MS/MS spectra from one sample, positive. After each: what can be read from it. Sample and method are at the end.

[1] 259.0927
70.0660; 205 = C4H8N+
72.0817; 302 = C4H10N+
74.0245; 182 = C2H4NO2+
84.0452; 508 = C4H6NO+
86.0972; 371 = C5H12N+
102.0557; 370 = C4H8NO2+
113.0352; 999 = C4H5N2O2+
130.0505; 304 = C5H8NO3+
130.0868; 290 = C6H12NO2+
143.1185; 451 = C7H15N2O+
ID: The ion is C10H15N2O6+. Retention time: 324 s.

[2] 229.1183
69.0343; 115 = C4H5O+
97.0291; 105 = C5H5O2+
139.0871; 172 = C7H11N2O+
149.0714; 94 = C8H9N2O+
151.0870; 954 = C8H11N2O+
165.1028; 113 = C9H13N2O+
181.0976; 85 = C9H13N2O2+
193.0977; 653 = C10H13N2O2+
211.1086; 273 = C10H15N2O3+
229.1192; 999 = precursor
ID: The ion is C10H17N2O4+. Retention time: 335 s.

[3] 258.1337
70.0659; 178 = C4H8N+
72.0816; 120 = C4H10N+
84.0452; 143 = C4H6NO+
84.0816; 157 = C5H10N+
86.0972; 137 = C5H12N+
130.0868; 183 = C6H12NO2+
138.0555; 375 = C7H8NO2+
143.0582; 111
212.1288; 222 = C11H18NO3+
258.1336; 999 = precursor
ID: Ion formula probably C12H20NO5+. Retention time: 327 s.

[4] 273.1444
70.0659; 999 = C4H8N+
72.0816; 97 = C4H10N+
86.0972; 169 = C5H12N+
98.0607; 544 = C5H8NO+
110.0719; 103
112.0764; 122 = C6H10NO+
126.0555; 317 = C6H8NO2+
156.0775; 295
255.1365; 219
273.1468; 223 = precursor
ID: The ion is C12H21N2O5+. Retention time: 323 s.

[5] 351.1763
86.0972; 308 = C5H12N+
154.0504; 145 = C7H8NO3+
164.1077; 120 = C10H14NO+
189.1027; 176 = C11H13N2O+
189.1239; 191 = C8H17N2O3+
230.1396; 167 = C11H20NO4+
267.1347; 999 = C13H19N2O4+
297.1457; 272 = C14H21N2O5+
315.1562; 300 = C14H23N2O6+
333.1673; 103 = C14H25N2O7+
ID: Ion C14H27N2O8+, likely [M+H]+ of C14H26N2O8; structure open. Class: Carboxylic acids and derivatives. Retention time: 318 s.
Candidates for C14H26N2O8 [M+H]+, with the chance of each: CC(C)CC(NCC(=O)C(O)C(O)C(O)CO)C(=O)NCC(=O)O (in silico), p=10%; CC(C)CC(NC(C=O)C(O)C(O)C(O)CO)C(=O)NCC(=O)O (in silico), p=3%; not listed, p=87%

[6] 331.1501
70.0659; 944 = C4H8N+
86.0972; 350 = C5H12N+
110.0719; 231
126.0555; 213 = C6H8NO2+
151.0871; 260 = C8H11N2O+
157.1340; 535 = C8H17N2O+
181.0977; 322 = C9H13N2O2+
199.1082; 999 = C9H15N2O3+
271.1034; 182
313.1420; 135 = C14H21N2O6+
ID: Ion C14H23N2O7+, likely [M+H]+ of C14H22N2O7; structure open. Retention time: 331 s.

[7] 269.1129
70.0660; 46 = C4H8N+
114.0557; 57 = C5H8NO2+
130.0503; 70 = C5H8NO3+
156.0774; 122
197.0927; 140 = C9H13N2O3+
211.1085; 999 = C10H15N2O3+
223.1087; 52 = C11H15N2O3+
252.0875; 66 = C12H14NO5+
252.1236; 56
269.1146; 464 = precursor
ID: The ion is C12H17N2O5+. Retention time: 335 s.

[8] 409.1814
86.0972; 286 = C5H12N+
164.1076; 164 = C10H14NO+
212.0562; 135 = C9H10NO5+
230.1395; 163 = C11H20NO4+
247.1309; 78 = C10H19N2O5+
266.0887; 83 = C9H16NO8+
277.1488; 77
325.1404; 999 = C15H21N2O6+
355.1507; 156 = C16H23N2O7+
373.1617; 233 = C16H25N2O8+
ID: Ion C16H29N2O10+, likely [M+H]+ of C16H28N2O10; structure open. Class: Carboxylic acids and derivatives. Retention time: 320 s.

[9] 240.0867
81.0343; 234 = C5H5O+
86.0608; 300 = C4H8NO+
112.0763; 447 = C6H10NO+
126.0919; 801 = C7H12NO+
140.0347; 897 = C6H6NO3+
145.0500; 247 = C6H9O4+
167.0707; 999 = C9H11O3+
204.1021; 542
222.1127; 552
240.0869; 689 = precursor
ID: Ion C11H14NO5+, likely [M+H]+ of C11H13NO5; structure open. Retention time: 318 s.

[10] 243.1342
86.0972; 235 = C5H12N+
151.0871; 700 = C8H11N2O+
163.0871; 311 = C9H11N2O+
165.1029; 635 = C9H13N2O+
181.0977; 587 = C9H13N2O2+
197.0927; 236 = C9H13N2O3+
198.0765; 274 = C9H12NO4+
207.1132; 306 = C11H15N2O2+
225.1241; 518 = C11H17N2O3+
243.1351; 999 = precursor
ID: The ion is C11H19N2O4+. Retention time: 326 s.

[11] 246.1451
70.0660; 170 = C4H8N+
72.0816; 837 = C4H10N+
118.0868; 194 = C5H12NO2+
143.1184; 999 = C7H15N2O+
171.1133; 169 = C8H15N2O2+
175.1083; 297 = C7H15N2O3+
182.1009; 181
200.1285; 369
202.1230; 182
228.1246; 177
ID: Ion C10H20N3O4+, likely [M+H]+ of C10H19N3O4; structure open. Retention time: 318 s.

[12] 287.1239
144.0660; 77 = C6H10NO3+
154.0867; 999 = C8H12NO2+
205.0978; 287 = C11H13N2O2+
209.0921; 72 = C10H13N2O3+
223.1084; 212 = C11H15N2O3+
241.1190; 201 = C11H17N2O4+
242.0817; 70
251.1027; 148
269.1141; 288 = C12H17N2O5+
287.1257; 623 = precursor
ID: The ion is C12H19N2O6+. Retention time: 319 s.

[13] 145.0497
53.0394; 37
57.0344; 48 = C3H5O+
69.0342; 24
71.0500; 241 = C4H7O+
81.0342; 75 = C5H5O+
85.0292; 73 = C4H5O2+
99.0448; 999 = C5H7O2+
121.9667; 33
127.0396; 303 = C6H7O3+
145.0503; 216 = precursor
ID: The ion is C6H9O4+. Retention time: 321 s.

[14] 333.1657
86.0972; 999 = C5H12N+
158.1181; 541 = C8H16NO2+
164.1075; 214 = C10H14NO+
189.1238; 265 = C8H17N2O3+
204.0661; 199 = C11H10NO3+
230.1396; 542 = C11H20NO4+
267.1346; 868 = C13H19N2O4+
297.1461; 343 = C14H21N2O5+
315.1098; 437
315.1558; 301 = C14H23N2O6+
ID: The ion is C14H25N2O7+. Class: Carboxylic acids and derivatives. Retention time: 316 s.

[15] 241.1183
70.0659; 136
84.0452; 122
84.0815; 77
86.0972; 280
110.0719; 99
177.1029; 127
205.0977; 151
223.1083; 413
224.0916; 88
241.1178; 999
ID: Unassigned. Retention time: 328 s.

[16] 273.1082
70.0659; 999 = C4H8N+
72.0816; 89 = C4H10N+
86.0972; 119 = C5H12N+
98.0607; 458 = C5H8NO+
110.0718; 94
126.0555; 281 = C6H8NO2+
156.0773; 296
177.1028; 108 = C10H13N2O+
195.1132; 85 = C10H15N2O2+
255.1338; 184
ID: Ion C11H17N2O6+, likely [M+H]+ of C11H16N2O6; structure open. Class: Carboxylic acids and derivatives. Retention time: 321 s.

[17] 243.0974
86.0973; 227 = C5H12N+
139.0872; 207 = C7H11N2O+
144.1026; 220 = C7H14NO2+
151.0871; 500 = C8H11N2O+
163.0871; 235 = C9H11N2O+
165.1029; 999 = C9H13N2O+
181.0979; 446 = C9H13N2O2+
207.1134; 453
225.1243; 800
243.0989; 583 = precursor
ID: The ion is C10H15N2O5+. Retention time: 328 s.

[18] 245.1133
70.0659; 794 = C4H8N+
72.0816; 109 = C4H10N+
84.0815; 84 = C5H10N+
86.0972; 143 = C5H12N+
120.0813; 168 = C8H10N+
125.0715; 158 = C6H9N2O+
171.1135; 112 = C8H15N2O2+
181.0978; 999 = C9H13N2O2+
199.1082; 205 = C9H15N2O3+
200.1286; 121
ID: The ion is C10H17N2O5+. Class: Carboxylic acids and derivatives. Retention time: 316 s.

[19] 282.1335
70.0660; 216 = C4H8N+
110.0719; 67
120.0814; 296 = C8H10N+
121.0655; 81 = C8H9O+
132.0814; 185 = C9H10N+
162.0915; 67 = C10H12NO+
194.0817; 74 = C10H12NO3+
264.1236; 999 = C14H18NO4+
265.1240; 69
282.1353; 564 = precursor
ID: The ion is C14H20NO5+. Retention time: 334 s.

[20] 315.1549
70.0660; 974 = C4H8N+
86.0972; 263 = C5H12N+
154.0504; 183 = C7H8NO3+
164.1076; 462 = C10H14NO+
183.1498; 999 = C10H19N2O+
211.1448; 216 = C11H19N2O2+
212.1289; 198 = C11H18NO3+
267.1347; 583 = C13H19N2O4+
297.1452; 172 = C14H21N2O5+
315.1565; 201 = precursor
ID: The ion is C14H23N2O6+. Retention time: 317 s.

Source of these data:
Source given for the study: cereal vinegar sediment (food)
MS platform: Q Exactive HF-X
Extract: 80% methanol
Material: cereal vinegar sediment
Method: positive mode, HSS T3, Q Exactive HF-X
Title: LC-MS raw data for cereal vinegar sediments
